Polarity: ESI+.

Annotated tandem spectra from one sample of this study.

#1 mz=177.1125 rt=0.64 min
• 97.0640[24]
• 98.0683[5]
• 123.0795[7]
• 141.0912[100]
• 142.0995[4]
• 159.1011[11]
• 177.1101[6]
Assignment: C8H17O4+; most likely C8H16O4 as [M+H]+. No structure assigned.
Assigned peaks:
- 177.1101 C8H17O4+ precursor
- 159.1011 C8H15O3+
- 141.0912 C8H13O2+
- 123.0795 C8H11O+
- 97.0640 C6H9O+
Chance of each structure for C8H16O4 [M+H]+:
- CC(O)C1(O)CCC(O)OC1C (in silico), p=0.08
- 2,3-Dihydropyrenophorolic acid, CC(O)CCC(O)CCC(=O)O, p=0.04
- not listed, p=0.88

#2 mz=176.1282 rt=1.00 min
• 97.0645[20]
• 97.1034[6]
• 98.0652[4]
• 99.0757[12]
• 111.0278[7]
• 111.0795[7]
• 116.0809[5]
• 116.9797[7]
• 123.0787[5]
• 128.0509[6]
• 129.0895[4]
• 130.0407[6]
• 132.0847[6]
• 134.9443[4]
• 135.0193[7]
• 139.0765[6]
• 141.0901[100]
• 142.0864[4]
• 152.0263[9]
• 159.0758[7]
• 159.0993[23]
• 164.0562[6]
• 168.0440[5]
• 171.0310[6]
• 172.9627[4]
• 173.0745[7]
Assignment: Composition C8H18NO3+; not identified further.
Assigned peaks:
- 142.0864 C7H12NO2+
- 141.0901 C8H13O2+
- 111.0795 C7H11O+
- 97.0645 C6H9O+

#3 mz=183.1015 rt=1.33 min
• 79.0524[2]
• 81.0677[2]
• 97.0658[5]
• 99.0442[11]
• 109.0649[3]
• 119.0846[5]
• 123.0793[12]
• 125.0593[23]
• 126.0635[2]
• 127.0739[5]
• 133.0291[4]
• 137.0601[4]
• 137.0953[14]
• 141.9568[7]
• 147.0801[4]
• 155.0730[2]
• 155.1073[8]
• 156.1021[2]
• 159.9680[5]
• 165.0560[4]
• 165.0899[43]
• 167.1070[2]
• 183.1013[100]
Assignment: C10H15O3+; most likely C10H14O3 as [M+H]+. No structure assigned.
Assigned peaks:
- 183.1013 C10H15O3+ precursor
- 165.0899 C10H13O2+
- 147.0801 C10H11O+
- 137.0953 C9H13O+
- 137.0601 C8H9O2+
- 125.0593 C7H9O2+
- 123.0793 C8H11O+
- 119.0846 C9H11+
- 109.0649 C7H9O+
- 99.0442 C5H7O2+

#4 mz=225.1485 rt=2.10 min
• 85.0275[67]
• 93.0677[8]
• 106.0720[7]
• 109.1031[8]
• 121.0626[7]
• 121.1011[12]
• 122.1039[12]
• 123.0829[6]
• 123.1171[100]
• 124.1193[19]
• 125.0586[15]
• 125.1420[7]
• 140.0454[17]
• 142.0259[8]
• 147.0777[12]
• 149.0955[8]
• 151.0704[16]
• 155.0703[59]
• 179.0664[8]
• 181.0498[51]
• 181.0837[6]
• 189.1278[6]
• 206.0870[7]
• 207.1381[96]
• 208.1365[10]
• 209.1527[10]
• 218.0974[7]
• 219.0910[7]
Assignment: C13H21O3+; most likely C13H20O3 as [M+H]+. No structure assigned.
Assigned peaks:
- 207.1381 C13H19O2+
- 155.0703 C8H11O3+
- 149.0955 C10H13O+
- 140.0454 C7H8O3+•
- 125.0586 C7H9O2+
- 123.1171 C9H15+
- 121.1011 C9H13+
- 85.0275 C4H5O2+
Chance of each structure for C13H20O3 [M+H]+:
- CC(=O)CC(=O)C1=C(C)CC(O)CC1(C)C, p=0.05
- CC(=O)C=CC(=O)C1(C)CC(O)CC1(C)C, p=0.03
- CC1=CC(=O)C2C(C)(C)CC(O)CC2(C)O1 (in silico), p=0.03
- not listed, p=0.89

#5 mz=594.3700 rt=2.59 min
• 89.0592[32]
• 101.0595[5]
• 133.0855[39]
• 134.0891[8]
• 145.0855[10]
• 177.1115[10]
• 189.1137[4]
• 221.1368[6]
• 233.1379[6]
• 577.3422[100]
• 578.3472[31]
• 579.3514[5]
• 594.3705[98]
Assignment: C25H56NO14+; most likely C25H52O14 as [M+NH4]+. No structure assigned.
Assigned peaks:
- 594.3705 C25H56NO14+ precursor
- 577.3422 C25H53O14+
- 233.1379 C11H21O5+
- 221.1368 C10H21O5+
- 177.1115 C8H17O4+
- 145.0855 C7H13O3+
- 133.0855 C6H13O3+
- 101.0595 C5H9O2+
- 89.0592 C4H9O2+
Chance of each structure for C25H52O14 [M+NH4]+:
- OCCOCCOCCOCCOCCOCCOCC(O)COCCOCCOCCOCCOCCO (in silico), p=0.06
- OCCOCCOCCOCCOCCOCCOCCOCC(O)COCCOCCOCCOCCO (in silico), p=0.04
- not listed, p=0.90

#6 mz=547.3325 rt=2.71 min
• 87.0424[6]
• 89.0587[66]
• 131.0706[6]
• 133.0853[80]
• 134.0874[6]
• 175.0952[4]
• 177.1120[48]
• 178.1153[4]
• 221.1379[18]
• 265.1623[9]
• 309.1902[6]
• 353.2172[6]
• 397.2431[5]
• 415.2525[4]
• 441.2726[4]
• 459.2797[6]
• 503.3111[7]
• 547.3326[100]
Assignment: Composition C24H51O13+; not identified further. Likely class: Organooxygen compounds.
Assigned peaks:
- 547.3326 C24H51O13+ precursor
- 459.2797 C20H43O11+
- 415.2525 C18H39O10+
- 397.2431 C18H37O9+
- 353.2172 C16H33O8+
- 309.1902 C14H29O7+
- 221.1379 C10H21O5+
- 177.1120 C8H17O4+
- 175.0952 C8H15O4+
- 133.0853 C6H13O3+
- 131.0706 C6H11O3+
- 89.0587 C4H9O2+

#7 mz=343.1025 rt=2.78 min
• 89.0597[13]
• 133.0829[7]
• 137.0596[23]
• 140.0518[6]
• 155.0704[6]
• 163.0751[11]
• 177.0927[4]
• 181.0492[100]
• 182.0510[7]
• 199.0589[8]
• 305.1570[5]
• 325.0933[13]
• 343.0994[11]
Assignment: Composition C15H19O9+; not identified further.
Assigned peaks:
- 343.0994 C15H19O9+ precursor
- 199.0589 C9H11O5+
- 181.0492 C9H9O4+
- 163.0751 C10H11O2+
- 155.0704 C8H11O3+
- 137.0596 C8H9O2+
- 89.0597 C4H9O2+

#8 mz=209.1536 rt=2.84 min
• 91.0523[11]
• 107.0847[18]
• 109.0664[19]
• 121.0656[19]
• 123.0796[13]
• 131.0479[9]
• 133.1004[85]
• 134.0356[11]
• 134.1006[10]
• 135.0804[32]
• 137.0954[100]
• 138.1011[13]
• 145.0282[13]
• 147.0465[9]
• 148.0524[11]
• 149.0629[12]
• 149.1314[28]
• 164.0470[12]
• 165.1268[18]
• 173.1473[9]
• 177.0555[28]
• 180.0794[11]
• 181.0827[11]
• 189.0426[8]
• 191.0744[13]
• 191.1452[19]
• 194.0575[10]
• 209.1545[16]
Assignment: Composition C13H21O2+; not identified further.
Assigned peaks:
- 209.1545 C13H21O2+ precursor
- 165.1268 C11H17O+
- 149.1314 C11H17+
- 137.0954 C9H13O+
- 135.0804 C9H11O+
- 133.1004 C10H13+
- 123.0796 C8H11O+
- 107.0847 C8H11+

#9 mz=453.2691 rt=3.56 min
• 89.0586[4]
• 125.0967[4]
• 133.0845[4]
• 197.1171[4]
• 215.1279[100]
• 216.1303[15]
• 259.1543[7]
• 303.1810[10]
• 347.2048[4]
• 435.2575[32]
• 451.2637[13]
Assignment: C21H41O10+; most likely C21H40O10 as [M+H]+. No structure assigned.
Assigned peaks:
- 435.2575 C21H39O9+
- 347.2048 C17H31O7+
- 259.1543 C13H23O5+
- 215.1279 C11H19O4+
- 197.1171 C11H17O3+
- 125.0967 C8H13O+
- 89.0586 C4H9O2+
Chance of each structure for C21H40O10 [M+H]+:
- O=C(O)CCCCCCCC(=O)OCCOCCOCCOCCOCCOCCO (in silico), p=0.20
- not listed, p=0.80

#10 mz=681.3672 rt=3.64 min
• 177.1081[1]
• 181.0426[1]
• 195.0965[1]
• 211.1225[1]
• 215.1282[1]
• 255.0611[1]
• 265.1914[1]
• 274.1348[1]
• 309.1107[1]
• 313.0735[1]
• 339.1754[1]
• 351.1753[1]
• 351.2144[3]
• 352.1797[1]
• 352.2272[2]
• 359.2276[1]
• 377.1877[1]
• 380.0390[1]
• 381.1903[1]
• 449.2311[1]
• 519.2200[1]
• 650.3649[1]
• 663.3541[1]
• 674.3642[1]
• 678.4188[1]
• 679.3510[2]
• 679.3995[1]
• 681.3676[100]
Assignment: Best formula C35H46F2N8O4 as [M+H]+; not identified further.
Assigned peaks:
- 681.3676 C35H47F2N8O4+ precursor
- 663.3541 C35H45F2N8O3+
- 650.3649 C34H47FN8O4+•
- 449.2311 C21H30FN6O4+
- 215.1282 C12H15N4+
- 195.0965 C12H13F2+

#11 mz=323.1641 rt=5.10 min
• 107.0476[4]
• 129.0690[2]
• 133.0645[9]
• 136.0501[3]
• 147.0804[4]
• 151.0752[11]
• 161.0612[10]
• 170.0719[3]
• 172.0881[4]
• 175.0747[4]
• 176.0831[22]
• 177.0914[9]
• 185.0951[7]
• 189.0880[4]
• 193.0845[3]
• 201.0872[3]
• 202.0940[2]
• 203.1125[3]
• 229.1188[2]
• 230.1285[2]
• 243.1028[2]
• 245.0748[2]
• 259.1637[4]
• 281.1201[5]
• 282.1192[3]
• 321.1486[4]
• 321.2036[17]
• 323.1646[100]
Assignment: Composition C21H23O3+; not identified further.
Assigned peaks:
- 323.1646 C21H23O3+ precursor
- 230.1285 C15H18O2+•
- 193.0845 C11H13O3+
- 185.0951 C13H13O+
- 177.0914 C11H13O2+
- 176.0831 C11H12O2+•
- 175.0747 C11H11O2+
- 172.0881 C12H12O+•
- 170.0719 C12H10O+•
- 151.0752 C9H11O2+
- 147.0804 C10H11O+
- 133.0645 C9H9O+
- 129.0690 C10H9+

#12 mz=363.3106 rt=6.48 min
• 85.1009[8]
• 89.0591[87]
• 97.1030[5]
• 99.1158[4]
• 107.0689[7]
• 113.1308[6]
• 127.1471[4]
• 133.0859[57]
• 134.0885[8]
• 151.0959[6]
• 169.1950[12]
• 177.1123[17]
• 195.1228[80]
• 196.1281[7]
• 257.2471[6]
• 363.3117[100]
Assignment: C20H43O5+ fits the precursor and fragments; [M+H]+ of C20H42O5. Structure not assigned.
Assigned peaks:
- 363.3117 C20H43O5+ precursor
- 257.2471 C16H33O2+
- 195.1228 C8H19O5+
- 169.1950 C12H25+
- 151.0959 C6H15O4+
- 127.1471 C9H19+
- 99.1158 C7H15+
- 85.1009 C6H13+

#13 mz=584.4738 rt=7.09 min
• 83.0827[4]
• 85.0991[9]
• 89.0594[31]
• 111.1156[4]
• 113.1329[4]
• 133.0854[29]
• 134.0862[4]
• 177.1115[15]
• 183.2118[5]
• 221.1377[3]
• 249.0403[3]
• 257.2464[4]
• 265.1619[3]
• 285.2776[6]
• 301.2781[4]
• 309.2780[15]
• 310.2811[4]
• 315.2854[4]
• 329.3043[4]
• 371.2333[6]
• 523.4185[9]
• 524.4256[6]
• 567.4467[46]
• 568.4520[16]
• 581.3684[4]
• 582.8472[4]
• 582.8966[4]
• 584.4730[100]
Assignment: C30H66NO9+; most likely C30H62O9 as [M+NH4]+. No structure assigned. Likely class: Organooxygen compounds.
Assigned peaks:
- 584.4730 C30H66NO9+ precursor
- 567.4467 C30H63O9+
- 523.4185 C28H59O8+
- 309.2780 C20H37O2+
- 285.2776 C18H37O2+
- 257.2464 C16H33O2+
- 221.1377 C10H21O5+
- 177.1115 C8H17O4+
- 133.0854 C6H13O3+
- 113.1329 C8H17+
- 111.1156 C8H15+
- 89.0594 C4H9O2+
Chance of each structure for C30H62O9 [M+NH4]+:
- CCCCCCCCCCCCCCOCCOCCOCCOCCOCCOCCOCCOCCO, p=0.51
- not listed, p=0.49
